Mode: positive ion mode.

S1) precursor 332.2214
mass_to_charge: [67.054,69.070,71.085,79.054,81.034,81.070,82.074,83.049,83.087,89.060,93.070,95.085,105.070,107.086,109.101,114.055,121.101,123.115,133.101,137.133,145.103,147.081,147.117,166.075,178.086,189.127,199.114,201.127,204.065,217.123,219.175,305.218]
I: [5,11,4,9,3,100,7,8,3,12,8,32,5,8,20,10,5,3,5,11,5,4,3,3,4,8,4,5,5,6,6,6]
Ion formula C20H30NO3+; adduct and structure open. Observed at 1702 s.
Assigned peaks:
  67.054 = C5H7+
  69.070 = C5H9+
  79.054 = C6H7+
  81.070 = C6H9+
  83.049 = C5H7O+
  93.070 = C7H9+
  95.085 = C7H11+
  105.070 = C8H9+
  107.086 = C8H11+
  109.101 = C8H13+
  114.055 = C5H8NO2+
  121.101 = C9H13+
  133.101 = C10H13+
  137.133 = C10H17+
  178.086 = C10H12NO2+
  189.127 = C13H17O+
  201.127 = C14H17O+
  204.065 = C11H10NO3+
  217.123 = C14H17O2+
  219.175 = C15H23O+

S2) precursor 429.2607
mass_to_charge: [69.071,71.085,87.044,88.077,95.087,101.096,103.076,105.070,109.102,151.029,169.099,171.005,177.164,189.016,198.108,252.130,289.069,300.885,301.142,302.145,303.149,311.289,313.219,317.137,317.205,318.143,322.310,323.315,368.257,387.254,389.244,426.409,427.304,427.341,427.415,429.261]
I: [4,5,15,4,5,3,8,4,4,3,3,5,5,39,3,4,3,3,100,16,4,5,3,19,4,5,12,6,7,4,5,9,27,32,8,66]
Ion formula C24H38NaO5+; adduct and structure open. Observed at 1733 s.
Assigned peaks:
  71.085 = C5H11+
  87.044 = C4H7O2+
  95.087 = C7H11+
  103.076 = C5H11O2+
  105.070 = C8H9+
  177.164 = C13H21+
  189.016 = C8H6NaO4+
  301.142 = C16H22NaO4+
  317.137 = C16H22NaO5+
  429.261 = precursor

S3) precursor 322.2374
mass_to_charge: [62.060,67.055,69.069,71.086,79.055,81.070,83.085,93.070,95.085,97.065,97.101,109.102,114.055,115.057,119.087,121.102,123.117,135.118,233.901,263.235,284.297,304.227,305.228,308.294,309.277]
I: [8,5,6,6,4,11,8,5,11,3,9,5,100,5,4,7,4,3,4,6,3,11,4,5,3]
Ion formula C19H32NO3+; adduct and structure open. Observed at 1714 s.
Assigned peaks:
  62.060 = C2H8NO+
  67.055 = C5H7+
  69.069 = C5H9+
  71.086 = C5H11+
  81.070 = C6H9+
  83.085 = C6H11+
  93.070 = C7H9+
  95.085 = C7H11+
  97.101 = C7H13+
  109.102 = C8H13+
  114.055 = C5H8NO2+
  121.102 = C9H13+
  123.117 = C9H15+
  304.227 = C19H30NO2+

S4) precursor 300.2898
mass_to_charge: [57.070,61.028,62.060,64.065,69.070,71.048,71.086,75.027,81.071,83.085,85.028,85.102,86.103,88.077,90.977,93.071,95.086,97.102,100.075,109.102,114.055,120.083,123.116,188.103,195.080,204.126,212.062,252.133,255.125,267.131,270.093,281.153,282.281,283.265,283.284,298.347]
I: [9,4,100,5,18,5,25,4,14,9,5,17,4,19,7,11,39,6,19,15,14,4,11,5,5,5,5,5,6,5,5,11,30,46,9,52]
Lipid: NAE 16:0 (C18H37NO2, [M+H]+). Branching and the place of the chain on the backbone are not determined. Observed at 1663 s.
Assigned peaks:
  57.070 = C4H9+
  61.028 = C2H5O2+
  62.060 = C2H8NO+
  69.070 = C5H9+
  71.086 = C5H11+
  81.071 = C6H9+
  83.085 = C6H11+
  85.028 = C4H5O2+
  85.102 = C6H13+
  88.077 = C4H10NO+
  93.071 = C7H9+
  95.086 = C7H11+
  97.102 = C7H13+
  100.075 = C5H10NO+
  282.281 = C18H36NO+

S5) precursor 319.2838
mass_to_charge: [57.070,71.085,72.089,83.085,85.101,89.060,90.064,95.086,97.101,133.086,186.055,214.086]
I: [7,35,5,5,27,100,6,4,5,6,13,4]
Likely formula C18H38O4 ([M+H]+, ion C18H39O4+). Class: Organooxygen compounds. Observed at 1634 s.
Ranked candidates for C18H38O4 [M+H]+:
  Triethylene Glycol Monododecyl Ether, CCCCCCCCCCCCOCCOCCOCCO: 0.30
  something else: 0.70
Assigned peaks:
  57.070 = C4H9+
  71.085 = C5H11+
  83.085 = C6H11+
  85.101 = C6H13+
  97.101 = C7H13+

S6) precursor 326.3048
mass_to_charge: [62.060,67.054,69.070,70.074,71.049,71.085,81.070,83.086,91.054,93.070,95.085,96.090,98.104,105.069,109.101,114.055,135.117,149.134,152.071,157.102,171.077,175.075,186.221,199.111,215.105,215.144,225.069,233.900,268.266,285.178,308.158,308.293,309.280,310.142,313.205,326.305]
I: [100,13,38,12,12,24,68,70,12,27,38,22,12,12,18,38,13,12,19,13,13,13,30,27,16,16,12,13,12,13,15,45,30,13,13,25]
NAE 18:1, C20H39NO2, [M+H]+; N-acylethanolamine by its class-specific fragments. Observed at 1703 s.
Assigned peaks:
  62.060 = C2H8NO+
  67.054 = C5H7+
  69.070 = C5H9+
  71.049 = C4H7O+
  71.085 = C5H11+
  81.070 = C6H9+
  83.086 = C6H11+
  91.054 = C7H7+
  93.070 = C7H9+
  95.085 = C7H11+
  109.101 = C8H13+
  114.055 = C5H8NO2+
  135.117 = C10H15+
  186.221 = C12H28N+
  309.280 = C20H37O2+
  326.305 = precursor

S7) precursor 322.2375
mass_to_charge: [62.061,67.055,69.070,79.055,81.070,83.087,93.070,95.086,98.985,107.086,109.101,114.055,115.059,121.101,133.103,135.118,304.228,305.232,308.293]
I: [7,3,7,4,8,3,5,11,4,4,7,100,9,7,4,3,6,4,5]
Ion formula C19H32NO3+; adduct and structure open. Observed at 1713 s.
Assigned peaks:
  62.061 = C2H8NO+
  69.070 = C5H9+
  81.070 = C6H9+
  93.070 = C7H9+
  95.086 = C7H11+
  109.101 = C8H13+
  114.055 = C5H8NO2+
  121.101 = C9H13+
  304.228 = C19H30NO2+

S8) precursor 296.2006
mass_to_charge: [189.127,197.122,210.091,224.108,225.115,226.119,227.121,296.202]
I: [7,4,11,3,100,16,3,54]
Ion formula C20H26NO+; adduct and structure open. Observed at 1726 s.
Assigned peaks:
  189.127 = C13H17O+
  210.091 = C14H12NO+
  225.115 = C15H15NO+•
  296.202 = precursor

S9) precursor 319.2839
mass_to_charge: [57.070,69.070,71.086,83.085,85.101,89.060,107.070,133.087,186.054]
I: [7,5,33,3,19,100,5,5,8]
Formula C18H38O4, ion [M+H]+. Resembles Triethylene Glycol Monododecyl Ether (CCCCCCCCCCCCOCCOCCOCCO) but not peak for peak; possibly an isomer. The spectrum does not place double bonds or branches. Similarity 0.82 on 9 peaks. Observed at 1636 s.
Assigned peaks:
  57.070 = C4H9+
  71.086 = C5H11+
  85.101 = C6H13+
  107.070 = C4H11O3+

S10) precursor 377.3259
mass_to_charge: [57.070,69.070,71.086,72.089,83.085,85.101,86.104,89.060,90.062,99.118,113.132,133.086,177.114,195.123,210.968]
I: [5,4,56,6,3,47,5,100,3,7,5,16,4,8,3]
Likely formula C21H44O5 ([M+H]+, ion C21H45O5+). Class: Organooxygen compounds. Observed at 1624 s.
Ranked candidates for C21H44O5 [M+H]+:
  2-[2-[2-(2-tridecoxyethoxy)ethoxy]ethoxy]ethanol, CCCCCCCCCCCCCOCCOCCOCCOCCO: 0.57
  something else: 0.43
Assigned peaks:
  57.070 = C4H9+
  69.070 = C5H9+
  71.086 = C5H11+
  85.101 = C6H13+
  99.118 = C7H15+
  113.132 = C8H17+
  195.123 = C8H19O5+

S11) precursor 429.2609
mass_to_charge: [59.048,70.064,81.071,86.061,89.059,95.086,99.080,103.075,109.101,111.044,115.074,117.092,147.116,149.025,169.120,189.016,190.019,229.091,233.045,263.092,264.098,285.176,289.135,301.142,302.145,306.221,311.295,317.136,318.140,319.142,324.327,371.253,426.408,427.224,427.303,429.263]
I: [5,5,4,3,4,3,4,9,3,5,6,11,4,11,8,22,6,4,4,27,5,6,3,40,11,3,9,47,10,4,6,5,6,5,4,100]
Likely formula C24H38O5 ([M+Na]+, ion C24H38NaO5+). Observed at 1700 s.
Assigned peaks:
  59.048 = C3H7O+
  81.071 = C6H9+
  95.086 = C7H11+
  99.080 = C6H11O+
  103.075 = C5H11O2+
  109.101 = C8H13+
  111.044 = C6H7O2+
  117.092 = C6H13O2+
  147.116 = C11H15+
  149.025 = C8H5O3+
  169.120 = C8H18NaO2+
  189.016 = C8H6NaO4+
  301.142 = C16H22NaO4+
  317.136 = C16H22NaO5+
  429.263 = precursor

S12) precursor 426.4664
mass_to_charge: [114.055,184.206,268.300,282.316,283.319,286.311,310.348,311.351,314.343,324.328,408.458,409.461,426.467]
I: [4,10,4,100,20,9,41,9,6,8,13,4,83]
Ion formula C28H60NO+; adduct and structure open. Observed at 1670 s.
Ranked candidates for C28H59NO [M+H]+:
  CCCCCCCCCC[N+]([O-])(CCCCCCCC)CCCCCCCCCC (in silico): 0.21
  something else: 0.79
Assigned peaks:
  184.206 = C12H26N+
  282.316 = C19H40N+
  286.311 = C18H40NO+
  310.348 = C21H44N+
  314.343 = C20H44NO+
  408.458 = C28H58N+
  426.467 = precursor

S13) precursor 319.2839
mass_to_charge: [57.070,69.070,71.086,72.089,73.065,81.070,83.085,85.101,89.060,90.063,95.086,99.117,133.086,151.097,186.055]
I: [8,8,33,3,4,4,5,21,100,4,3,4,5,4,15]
C18H38O4, [M+H]+: Triethylene Glycol Monododecyl Ether or an isomer (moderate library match). CCCCCCCCCCCCOCCOCCOCCO The spectrum does not place double bonds or branches. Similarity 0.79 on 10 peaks. Observed at 1637 s.
Assigned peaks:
  57.070 = C4H9+
  71.086 = C5H11+
  73.065 = C4H9O+
  85.101 = C6H13+
  99.117 = C7H15+
  151.097 = C6H15O4+

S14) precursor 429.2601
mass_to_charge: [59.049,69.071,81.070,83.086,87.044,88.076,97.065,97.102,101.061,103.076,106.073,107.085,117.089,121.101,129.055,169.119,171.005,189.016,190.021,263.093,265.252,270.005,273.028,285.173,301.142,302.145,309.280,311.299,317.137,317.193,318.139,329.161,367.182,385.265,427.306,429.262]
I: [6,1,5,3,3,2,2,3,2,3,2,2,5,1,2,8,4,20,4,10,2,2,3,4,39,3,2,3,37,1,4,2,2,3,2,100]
Likely formula C24H38O5 ([M+Na]+, ion C24H38NaO5+). Observed at 1697 s.
Assigned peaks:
  59.049 = C3H7O+
  81.070 = C6H9+
  83.086 = C6H11+
  87.044 = C4H7O2+
  97.065 = C6H9O+
  97.102 = C7H13+
  103.076 = C5H11O2+
  129.055 = C6H9O3+
  189.016 = C8H6NaO4+
  301.142 = C16H22NaO4+
  309.280 = C20H37O2+
  317.137 = C16H22NaO5+
  429.262 = precursor

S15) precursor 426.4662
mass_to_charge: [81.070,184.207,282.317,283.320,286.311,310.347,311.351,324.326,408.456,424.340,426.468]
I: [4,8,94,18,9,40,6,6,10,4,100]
Ion formula C28H60NO+; adduct and structure open. Observed at 1673 s.
Ranked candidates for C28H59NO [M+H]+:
  CCCCCCCCCC[N+]([O-])(CCCCCCCC)CCCCCCCCCC (in silico): 0.21
  something else: 0.79
Assigned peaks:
  184.207 = C12H26N+
  282.317 = C19H40N+
  286.311 = C18H40NO+
  310.347 = C21H44N+
  408.456 = C28H58N+
  426.468 = precursor

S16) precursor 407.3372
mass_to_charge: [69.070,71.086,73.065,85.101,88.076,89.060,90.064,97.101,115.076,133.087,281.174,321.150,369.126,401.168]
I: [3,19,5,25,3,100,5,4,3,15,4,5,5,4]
Tentative: Laureth-5 (C22H46O6, [M+H]+), C(COCCOCCOCCOCCO)OCCCCCCCCCCCC, or a close isomer. Chain isomers are possible. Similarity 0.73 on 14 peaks. Observed at 1625 s.
Assigned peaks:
  69.070 = C5H9+
  71.086 = C5H11+
  73.065 = C4H9O+
  85.101 = C6H13+
  97.101 = C7H13+

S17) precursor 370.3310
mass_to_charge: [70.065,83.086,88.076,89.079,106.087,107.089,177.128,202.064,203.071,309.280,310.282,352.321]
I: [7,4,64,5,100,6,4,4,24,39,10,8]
[M+H]+ of C22H43NO3. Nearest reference: FA 18:1 amide of diethanolamine; the fit is partial. Class: N-acyl amide. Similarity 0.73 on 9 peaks. Observed at 1660 s.
Assigned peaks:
  70.065 = C4H8N+
  88.076 = C4H10NO+
  106.087 = C4H12NO2+
  309.280 = C20H37O2+
  352.321 = C22H42NO2+

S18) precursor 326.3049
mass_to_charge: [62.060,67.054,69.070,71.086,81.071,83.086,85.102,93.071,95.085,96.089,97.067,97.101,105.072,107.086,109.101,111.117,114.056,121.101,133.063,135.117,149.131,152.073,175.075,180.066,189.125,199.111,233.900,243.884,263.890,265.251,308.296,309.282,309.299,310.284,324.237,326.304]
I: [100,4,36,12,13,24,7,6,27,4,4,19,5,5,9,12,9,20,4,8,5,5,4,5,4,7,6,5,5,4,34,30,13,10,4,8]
N-acylethanolamine; NAE 18:1; C20H39NO2; [M+H]+. Observed at 1706 s.
Assigned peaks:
  62.060 = C2H8NO+
  67.054 = C5H7+
  69.070 = C5H9+
  71.086 = C5H11+
  81.071 = C6H9+
  83.086 = C6H11+
  85.102 = C6H13+
  93.071 = C7H9+
  95.085 = C7H11+
  97.101 = C7H13+
  107.086 = C8H11+
  109.101 = C8H13+
  111.117 = C8H15+
  114.056 = C5H8NO2+
  121.101 = C9H13+
  135.117 = C10H15+
  308.296 = C20H38NO+
  326.304 = precursor

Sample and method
Organism or sample type: Streptomyces
Acquired on: maXis
Preparation in this study: Cultures grown in DMBgly, KsB, MM9 or R4 media; extracts analysed by LC-MS/MS on a maXis qTOF.
Strain: DH12
Medium: R4
Project: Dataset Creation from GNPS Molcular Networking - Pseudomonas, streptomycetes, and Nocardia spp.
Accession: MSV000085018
